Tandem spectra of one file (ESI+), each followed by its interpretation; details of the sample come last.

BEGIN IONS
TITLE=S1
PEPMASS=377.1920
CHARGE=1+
116.0707 11 C5H10NO2+
215.1393 23 C10H19N2O3+
216.1233 23 C10H18NO4+
293.1498 95 C15H21N2O4+
294.1532 10
323.1605 10 C16H23N2O5+
341.1711 100 C16H25N2O6+
342.1745 11
359.1816 25 C16H27N2O7+
377.1900 4 precursor
END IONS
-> Likely formula C16H28N2O8 ([M+H]+, ion C16H29N2O8+). Class: Carboxylic acids and derivatives. Confidence 0.87. tR 37 s.
Possible structures for C16H28N2O8 [M+H]+ (probability): CC(C)C(NCC(=O)C(O)C(O)C(O)CO)C(=O)N1CCCC1C(=O)O (in silico) 0.12 | none of these 0.88

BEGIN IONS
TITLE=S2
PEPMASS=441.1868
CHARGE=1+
116.0707 11 C5H10NO2+
184.0606 11 C8H10NO4+
245.1135 23 C10H17N2O5+
279.1343 24 C14H19N2O4+
280.1180 15 C14H18NO5+
357.1449 100 C19H21N2O5+
358.1482 16
405.1660 100 C20H25N2O7+
406.1694 16
423.1757 12 C20H27N2O8+
END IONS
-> Likely formula C20H28N2O9 ([M+H]+, ion C20H29N2O9+). Confidence 0.92. tR 37 s.

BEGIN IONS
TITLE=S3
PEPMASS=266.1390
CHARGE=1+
105.0701 16 C8H9+
120.0809 2 C8H10N+
122.0966 2 C8H12N+
129.0547 2 C6H9O3+
129.1025 2
130.0865 2 C6H12NO2+
134.0966 23 C9H12N+
206.1179 2 C12H16NO2+
248.1285 12 C14H18NO3+
266.1391 100 precursor
END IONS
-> The ion is C14H20NO4+. Confidence 1.00. tR 40 s.

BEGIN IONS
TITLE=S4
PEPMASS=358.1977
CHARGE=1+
129.1024 32
156.1022 34 C8H14NO2+
182.1178 26 C10H16NO2+
183.1495 15 C10H19N2O+
212.0920 13 C10H14NO4+
225.1238 21 C11H17N2O3+
226.1553 19 C11H20N3O2+
244.1659 100 C11H22N3O3+
340.1395 19
358.1973 19 precursor
END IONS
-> Likely formula C16H27N3O6 ([M+H]+, ion C16H28N3O6+). Confidence 1.00. tR 40 s.

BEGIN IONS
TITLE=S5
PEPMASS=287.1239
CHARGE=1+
128.0707 100 C6H10NO2+
130.0864 71 C6H12NO2+
179.1181 17 C10H15N2O+
180.1020 40 C10H14NO2+
182.1177 10 C10H16NO2+
198.1126 12 C10H16NO3+
224.0920 18 C11H14NO4+
225.1236 18 C11H17N2O3+
243.1342 90 C11H19N2O4+
287.1240 16 precursor
END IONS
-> The ion is C12H19N2O6+. Class: Carboxylic acids and derivatives. Confidence 0.99. tR 42 s.

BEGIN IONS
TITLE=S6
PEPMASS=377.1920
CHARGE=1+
116.0707 10 C5H10NO2+
150.0916 4
215.1394 17 C10H19N2O3+
216.1234 17 C10H18NO4+
293.1500 92 C15H21N2O4+
294.1534 10
323.1606 8 C16H23N2O5+
341.1713 100 C16H25N2O6+
342.1747 11
359.1817 20 C16H27N2O7+
END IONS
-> Likely formula C16H28N2O8 ([M+H]+, ion C16H29N2O8+). Class: Carboxylic acids and derivatives. Confidence 0.87. tR 42 s.
Possible structures for C16H28N2O8 [M+H]+ (probability): CC(C)C(NCC(=O)C(O)C(O)C(O)CO)C(=O)N1CCCC1C(=O)O (in silico) 0.12 | none of these 0.88

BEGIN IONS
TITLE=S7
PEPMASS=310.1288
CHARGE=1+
120.0809 7 C8H10N+
128.0708 7 C6H10NO2+
132.0810 3 C9H10N+
156.0770 5
166.0866 6 C9H12NO2+
190.0865 3 C11H12NO2+
210.0764 19 C10H12NO4+
264.1235 10 C14H18NO4+
292.1184 17 C15H18NO5+
310.1290 100 precursor
END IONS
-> The ion is C15H20NO6+. Class: Carboxylic acids and derivatives. Confidence 1.00. tR 42 s.

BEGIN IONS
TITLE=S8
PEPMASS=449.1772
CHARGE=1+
128.0707 35 C6H10NO2+
164.1073 55 C10H14NO+
180.1021 100 C10H14NO2+
182.1178 74 C10H16NO2+
224.0921 41 C11H14NO4+
243.1344 33 C11H19N2O4+
274.1289 36 C12H20NO6+
365.1349 80 C17H21N2O7+
413.1561 56 C18H25N2O9+
431.1666 74 C18H27N2O10+
END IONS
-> Likely formula C18H28N2O11 ([M+H]+, ion C18H29N2O11+). Confidence 0.90. tR 43 s.

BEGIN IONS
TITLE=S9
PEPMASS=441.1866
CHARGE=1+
116.0707 15 C5H10NO2+
178.0865 14 C10H12NO2+
245.1136 32 C10H17N2O5+
279.1345 18 C14H19N2O4+
280.1177 10 C14H18NO5+
321.1445 13 C16H21N2O5+
357.1450 78 C19H21N2O5+
358.1483 11
405.1661 100 C20H25N2O7+
406.1699 15
END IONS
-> Likely formula C20H28N2O9 ([M+H]+, ion C20H29N2O9+). Confidence 0.92. tR 43 s.

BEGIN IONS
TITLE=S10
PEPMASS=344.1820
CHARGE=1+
116.0708 13 C5H10NO2+
169.1338 14 C9H17N2O+
183.1131 13 C9H15N2O2+
197.0923 24 C9H13N2O3+
199.1079 92 C9H15N2O3+
227.1030 100 C10H15N2O4+
229.1187 54 C10H17N2O4+
231.0978 16 C9H15N2O5+
247.1292 13 C10H19N2O5+
344.1820 33 precursor
END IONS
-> Likely formula C15H25N3O6 ([M+H]+, ion C15H26N3O6+). Class: Carboxylic acids and derivatives. Confidence 0.99. tR 45 s.
Possible structures for C15H25N3O6 [M+H]+ (probability): Pro-Glu-Val, CC(C)C(NC(=O)C(CCC(=O)O)NC(=O)C1CCCN1)C(=O)O 0.43 | none of these 0.57

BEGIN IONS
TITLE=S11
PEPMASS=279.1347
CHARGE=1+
116.0708 100 C5H10NO2+
136.0759 71 C8H10NO+
140.0707 68 C7H10NO2+
141.0741 11
186.0763 24 C8H12NO4+
189.0759 11
244.1183 15
260.1133 40
262.1290 29
279.1336 31 precursor
END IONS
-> The ion is C14H19N2O4+. Class: Carboxylic acids and derivatives. Confidence 1.00. tR 45 s.

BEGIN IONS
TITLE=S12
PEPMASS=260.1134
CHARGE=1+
103.0391 12 C4H7O3+
139.0392 15 C7H7O3+
140.0708 100 C7H10NO2+
146.0814 14 C6H12NO3+
168.0658 14 C8H10NO3+
186.0764 22 C8H12NO4+
197.1287 9
202.1076 14 C9H16NO4+
242.1026 12 C11H16NO5+
260.1133 69 precursor
END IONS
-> The ion is C11H18NO6+. Class: Carboxylic acids and derivatives. Confidence 1.00. tR 45 s.

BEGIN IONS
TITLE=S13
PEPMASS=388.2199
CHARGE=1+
128.0819 13 C5H10N3O+
175.1192 41 C6H15N4O2+
211.1079 7 C10H15N2O3+
214.1077 11 C10H16NO4+
254.1139 8 C11H16N3O4+
271.1404 17 C11H19N4O4+
274.1879 16 C11H24N5O3+
274.2120 6 C13H28N3O3+
289.1510 15 C11H21N4O5+
388.2196 100 precursor
END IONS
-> Likely formula C16H29N5O6 ([M+H]+, ion C16H30N5O6+). Class: Carboxylic acids and derivatives. Confidence 0.93. tR 46 s.

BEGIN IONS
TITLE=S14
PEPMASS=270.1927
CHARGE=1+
182.1653 1
183.1493 4 C10H19N2O+
210.1602 2 C11H20N3O+
211.1442 41 C11H19N2O2+
212.1478 2
224.0555 1
228.1709 1
253.1661 15 C12H21N4O2+
254.1700 1
270.1927 100 precursor
END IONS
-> Likely formula C12H23N5O2 ([M+H]+, ion C12H24N5O2+). Class: Carboxylic acids and derivatives. Confidence 0.99. tR 47 s.
Possible structures for C12H23N5O2 [M+H]+ (probability): cyclo(L-Leu-Arg), CC(C)CC1NC(=O)C(CCCNC(=N)N)NC1=O 0.43 | CCC(C)C1NC(=O)C(CCCNC(=N)N)NC1=O (in silico) 0.04 | none of these 0.53

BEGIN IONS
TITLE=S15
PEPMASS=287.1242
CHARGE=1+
128.0707 100 C6H10NO2+
130.0864 70 C6H12NO2+
179.1181 15 C10H15N2O+
180.1021 34 C10H14NO2+
182.1177 10 C10H16NO2+
198.1127 10 C10H16NO3+
224.0920 19 C11H14NO4+
225.1237 17 C11H17N2O3+
243.1343 83 C11H19N2O4+
287.1241 15 precursor
END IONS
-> The ion is C12H19N2O6+. Class: Carboxylic acids and derivatives. Confidence 0.99. tR 47 s.

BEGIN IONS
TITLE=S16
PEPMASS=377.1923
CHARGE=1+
116.0708 3
215.1394 9 C10H19N2O3+
216.1234 5 C10H18NO4+
293.1499 33 C15H21N2O4+
294.1534 3
323.1605 5 C16H23N2O5+
341.1712 100 C16H25N2O6+
342.1748 12
359.1816 8 C16H27N2O7+
377.1913 3 precursor
END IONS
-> Likely formula C16H28N2O8 ([M+H]+, ion C16H29N2O8+). Class: Carboxylic acids and derivatives. Confidence 0.87. tR 48 s.
Possible structures for C16H28N2O8 [M+H]+ (probability): CC(C)C(NCC(=O)C(O)C(O)C(O)CO)C(=O)N1CCCC1C(=O)O (in silico) 0.12 | none of these 0.88

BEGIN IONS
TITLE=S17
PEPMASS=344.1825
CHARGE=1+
116.0707 13 C5H10NO2+
169.1337 16 C9H17N2O+
197.0923 14 C9H13N2O3+
199.1079 86 C9H15N2O3+
227.1030 100 C10H15N2O4+
229.1187 49 C10H17N2O4+
231.0979 14 C9H15N2O5+
247.1292 13 C10H19N2O5+
256.0820 14 C11H14NO6+
344.1819 31 precursor
END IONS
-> Likely formula C15H25N3O6 ([M+H]+, ion C15H26N3O6+). Class: Carboxylic acids and derivatives. Confidence 0.98. tR 50 s.
Possible structures for C15H25N3O6 [M+H]+ (probability): Pro-Glu-Val, CC(C)C(NC(=O)C(CCC(=O)O)NC(=O)C1CCCN1)C(=O)O 0.43 | none of these 0.57

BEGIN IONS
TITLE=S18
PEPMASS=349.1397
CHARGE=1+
144.0810 33 C10H10N+
156.0814 32 C11H10N+
188.0708 80 C11H10NO2+
211.1080 43 C10H15N2O3+
229.0977 87 C13H13N2O2+
258.1128 46 C15H16NO3+
276.1234 45 C15H18NO4+
331.1297 31 C17H19N2O5+
332.1132 100 C17H18NO6+
349.1382 37 precursor
END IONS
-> The ion is C17H21N2O6+. Confidence 1.00. tR 50 s.

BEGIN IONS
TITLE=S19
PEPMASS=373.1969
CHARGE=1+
116.0707 53 C5H10NO2+
147.1129 43 C6H15N2O2+
189.1349 47
210.0764 64 C10H12NO4+
230.1391 95 C11H20NO4+
285.1449 50 C13H21N2O5+
307.1656 100 C16H23N2O4+
327.1562 67 C15H23N2O6+
355.1866 96 C17H27N2O6+
373.1980 84 precursor
END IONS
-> Ion formula probably C17H29N2O7+. Confidence 0.75. tR 53 s.

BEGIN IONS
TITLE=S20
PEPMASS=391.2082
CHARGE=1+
116.0707 11 C5H10NO2+
229.1550 20 C11H21N2O3+
230.1390 29 C11H20NO4+
307.1656 94 C16H23N2O4+
308.1690 10
337.1761 10 C17H25N2O5+
355.1868 100 C17H27N2O6+
356.1901 12
373.1974 25 C17H29N2O7+
391.2060 4 precursor
END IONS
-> Likely formula C17H30N2O8 ([M+H]+, ion C17H31N2O8+). Class: Carboxylic acids and derivatives. Confidence 0.97. tR 55 s.
Possible structures for C17H30N2O8 [M+H]+ (probability): CC(C)CC(NCC(=O)C(O)C(O)C(O)CO)C(=O)N1CCCC1C(=O)O (in silico) 0.15 | none of these 0.85

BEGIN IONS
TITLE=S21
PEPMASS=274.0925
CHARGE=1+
139.0391 41 C7H7O3+
144.0657 20 C6H10NO3+
164.0708 17 C9H10NO2+
167.0341 21 C8H7O4+
192.0657 15 C10H10NO3+
210.0763 100 C10H12NO4+
211.1443 16
214.0712 19 C9H12NO5+
238.0713 20 C11H12NO5+
256.0819 16 C11H14NO6+
END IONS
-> Likely formula C11H15NO7 ([M+H]+, ion C11H16NO7+). Class: Carboxylic acids and derivatives. Confidence 0.86. tR 55 s.

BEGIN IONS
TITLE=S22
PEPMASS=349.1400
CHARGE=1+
144.0810 35 C10H10N+
156.0813 32 C11H10N+
173.1287 83
188.0708 75 C11H10NO2+
202.0865 30 C12H12NO2+
229.0976 96 C13H13N2O2+
258.1128 38 C15H16NO3+
276.1235 38 C15H18NO4+
332.1133 100 C17H18NO6+
349.1388 27 precursor
END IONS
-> The ion is C17H21N2O6+. Confidence 1.00. tR 55 s.

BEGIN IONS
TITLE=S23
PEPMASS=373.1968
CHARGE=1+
110.0714 31
116.0708 46 C5H10NO2+
156.0771 32
189.1349 48
230.1391 72 C11H20NO4+
307.1656 100 C16H23N2O4+
327.1555 60 C15H23N2O6+
331.1502 33 C14H23N2O7+
355.1866 81 C17H27N2O6+
373.1966 37 precursor
END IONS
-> Ion formula probably C17H29N2O7+. Confidence 0.75. tR 58 s.

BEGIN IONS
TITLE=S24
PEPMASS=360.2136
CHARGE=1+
129.1024 70
130.0864 48 C6H12NO2+
147.1130 97 C6H15N2O2+
185.1651 13 C10H21N2O+
186.1127 35 C9H16NO3+
210.0763 23
225.1237 20 C11H17N2O3+
228.1710 14 C11H22N3O2+
246.1816 100 C11H24N3O3+
360.2132 62 precursor
END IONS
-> Likely formula C16H29N3O6 ([M+H]+, ion C16H30N3O6+). Confidence 0.98. tR 58 s.

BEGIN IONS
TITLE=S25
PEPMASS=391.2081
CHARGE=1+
116.0707 10 C5H10NO2+
164.1072 4 C10H14NO+
229.1550 19 C11H21N2O3+
230.1390 25 C11H20NO4+
307.1656 100 C16H23N2O4+
308.1690 12
337.1762 9 C17H25N2O5+
355.1869 89 C17H27N2O6+
356.1902 12
373.1974 21 C17H29N2O7+
END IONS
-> Likely formula C17H30N2O8 ([M+H]+, ion C17H31N2O8+). Class: Carboxylic acids and derivatives. Confidence 0.97. tR 60 s.
Possible structures for C17H30N2O8 [M+H]+ (probability): CC(C)CC(NCC(=O)C(O)C(O)C(O)CO)C(=O)N1CCCC1C(=O)O (in silico) 0.15 | none of these 0.85

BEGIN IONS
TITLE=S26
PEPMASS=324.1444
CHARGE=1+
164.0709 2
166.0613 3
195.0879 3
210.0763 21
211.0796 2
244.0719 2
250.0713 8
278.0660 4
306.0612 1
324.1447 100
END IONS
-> Unknown. tR 60 s.

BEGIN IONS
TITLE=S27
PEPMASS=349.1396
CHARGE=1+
166.0865 47 C9H12NO2+
173.1288 37
188.0709 72 C11H10NO2+
210.0764 57 C10H12NO4+
229.0977 100 C13H13N2O2+
238.0714 39 C11H12NO5+
256.0820 40 C11H14NO6+
258.1129 39 C15H16NO3+
284.0771 36
332.1134 92 C17H18NO6+
END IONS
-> The ion is C17H21N2O6+. Confidence 1.00. tR 61 s.

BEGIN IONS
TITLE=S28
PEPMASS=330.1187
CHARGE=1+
112.0871 71
166.0865 100 C9H12NO2+
182.1178 92 C10H16NO2+
192.0656 51 C10H10NO3+
210.0764 81 C10H12NO4+
217.1186 76
270.0976 90 C12H16NO6+
284.1136 50 C13H18NO6+
312.1079 54 C14H18NO7+
330.1181 74 precursor
END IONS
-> Ion formula probably C14H20NO8+. Confidence 0.77. tR 61 s.

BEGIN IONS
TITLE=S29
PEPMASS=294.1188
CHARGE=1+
132.1021 5
139.0391 36 C7H7O3+
167.0341 21 C8H7O4+
185.0447 23 C8H9O5+
230.1390 11
241.0710 7 C11H13O6+
258.1340 13
259.0816 100 C11H15O7+
260.0849 9
276.1446 24
END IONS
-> Likely formula C11H16O8 ([M+NH4]+, ion C11H20NO8+). Confidence 0.99. tR 63 s.

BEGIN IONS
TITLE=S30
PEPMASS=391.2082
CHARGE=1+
116.0707 10 C5H10NO2+
229.1550 20 C11H21N2O3+
230.1390 23 C11H20NO4+
248.1495 4
307.1656 100 C16H23N2O4+
308.1690 11
337.1762 11 C17H25N2O5+
355.1869 90 C17H27N2O6+
356.1902 11
373.1974 20 C17H29N2O7+
END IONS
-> Likely formula C17H30N2O8 ([M+H]+, ion C17H31N2O8+). Class: Carboxylic acids and derivatives. Confidence 0.97. tR 65 s.
Possible structures for C17H30N2O8 [M+H]+ (probability): CC(C)CC(NCC(=O)C(O)C(O)C(O)CO)C(=O)N1CCCC1C(=O)O (in silico) 0.15 | none of these 0.85

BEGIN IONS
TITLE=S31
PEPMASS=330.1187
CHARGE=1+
112.0871 71
114.1028 42
166.0866 65 C9H12NO2+
168.0657 47 C8H10NO3+
175.1191 42
182.1179 97 C10H16NO2+
210.0763 100 C10H12NO4+
270.0975 85 C12H16NO6+
312.1080 91 C14H18NO7+
330.1182 81 precursor
END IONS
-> The ion is C14H20NO8+. Confidence 0.99. tR 67 s.

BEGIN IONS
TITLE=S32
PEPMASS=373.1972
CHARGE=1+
116.0708 48 C5H10NO2+
129.1024 30
196.1335 24 C11H18NO2+
199.1807 25 C11H23N2O+
229.1551 34 C11H21N2O3+
230.1391 68 C11H20NO4+
243.1344 21 C11H19N2O4+
307.1657 100 C16H23N2O4+
355.1870 89 C17H27N2O6+
373.1969 53 precursor
END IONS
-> The ion is C17H29N2O7+. Class: Carboxylic acids and derivatives. Confidence 0.97. tR 68 s.

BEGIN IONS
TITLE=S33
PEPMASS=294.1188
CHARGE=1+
132.1021 3
139.0391 30 C7H7O3+
167.0341 24 C8H7O4+
185.0447 18 C8H9O5+
230.1389 5
241.0709 5 C11H13O6+
258.1341 7
259.0816 100 C11H15O7+
260.0850 9
276.1446 14
END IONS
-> Likely formula C11H16O8 ([M+NH4]+, ion C11H20NO8+). Confidence 0.99. tR 69 s.

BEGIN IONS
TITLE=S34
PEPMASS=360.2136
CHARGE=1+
129.1024 55
130.0864 17 C6H12NO2+
147.1130 40 C6H15N2O2+
186.1128 13 C9H16NO3+
210.0764 44
225.1237 100 C11H17N2O3+
246.1816 46 C11H24N3O3+
324.1082 18
342.2028 14 C16H28N3O5+
360.2126 37 precursor
END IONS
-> Likely formula C16H29N3O6 ([M+H]+, ion C16H30N3O6+). Confidence 0.98. tR 69 s.

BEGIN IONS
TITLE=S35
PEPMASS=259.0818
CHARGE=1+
111.0442 13 C6H7O2+
139.0392 100 C7H7O3+
140.0425 4
157.0499 7 C7H9O4+
167.0342 36 C8H7O4+
185.0447 14 C8H9O5+
196.0607 12
213.0761 9 C10H13O5+
241.0726 4
259.0825 25 precursor
END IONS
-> Level 4: C11H15O7+. Possibly an in-source product of S33. tR 69 s.

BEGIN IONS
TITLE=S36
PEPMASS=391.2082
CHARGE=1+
116.0707 10 C5H10NO2+
229.1550 21 C11H21N2O3+
230.1390 20 C11H20NO4+
307.1655 100 C16H23N2O4+
308.1689 11
337.1761 10 C17H25N2O5+
355.1867 90 C17H27N2O6+
356.1901 11
373.1973 19 C17H29N2O7+
391.2061 4 precursor
END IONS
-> Likely formula C17H30N2O8 ([M+H]+, ion C17H31N2O8+). Class: Carboxylic acids and derivatives. Confidence 0.97. tR 71 s.
Possible structures for C17H30N2O8 [M+H]+ (probability): CC(C)CC(NCC(=O)C(O)C(O)C(O)CO)C(=O)N1CCCC1C(=O)O (in silico) 0.15 | none of these 0.85

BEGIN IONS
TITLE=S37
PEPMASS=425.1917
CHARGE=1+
129.1024 5
196.0973 3
214.1078 4 C10H16NO4+
225.1238 9 C11H17N2O3+
263.1395 15 C14H19N2O3+
341.1523 8
371.1618 4 C20H23N2O5+
389.1713 100 C20H25N2O6+
390.1746 15
407.1818 8 C20H27N2O7+
END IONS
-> Likely formula C20H28N2O8 ([M+H]+, ion C20H29N2O8+). Class: Carboxylic acids and derivatives. Confidence 0.95. tR 72 s.
Possible structures for C20H28N2O8 [M+H]+ (probability): O=C(O)C(Cc1ccccc1)NC(=O)C1CCCN1CC(=O)C(O)C(O)C(O)CO (in silico) 0.07 | O=C(O)C(Cc1ccccc1)NC(=O)C1CCCN1CC1(O)OC(CO)C(O)C1O (in silico) 0.06 | none of these 0.87

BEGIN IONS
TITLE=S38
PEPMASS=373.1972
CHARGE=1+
116.0708 46 C5H10NO2+
129.1024 32
180.1022 34 C10H14NO2+
225.1237 40 C11H17N2O3+
230.1392 78 C11H20NO4+
243.1345 55 C11H19N2O4+
307.1657 100 C16H23N2O4+
330.1663 60 C16H26O7+•
355.1870 92 C17H27N2O6+
373.1976 35 precursor
END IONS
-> The ion is C17H29N2O7+. Class: Carboxylic acids and derivatives. Confidence 0.97. tR 73 s.

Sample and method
Species: Bradyrhizobium sp. CF659
Instrument: Q Exactive
Preparation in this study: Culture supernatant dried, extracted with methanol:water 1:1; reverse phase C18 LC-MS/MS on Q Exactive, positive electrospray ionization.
This injection: strain: Bradyrhizobium sp. CF659; extract: methanol-water (1:1); method: C18 reverse phase, positive mode, Q Exactive; medium: R2A; material: culture supernatant
Title: Populus trees 153 microbial isolates
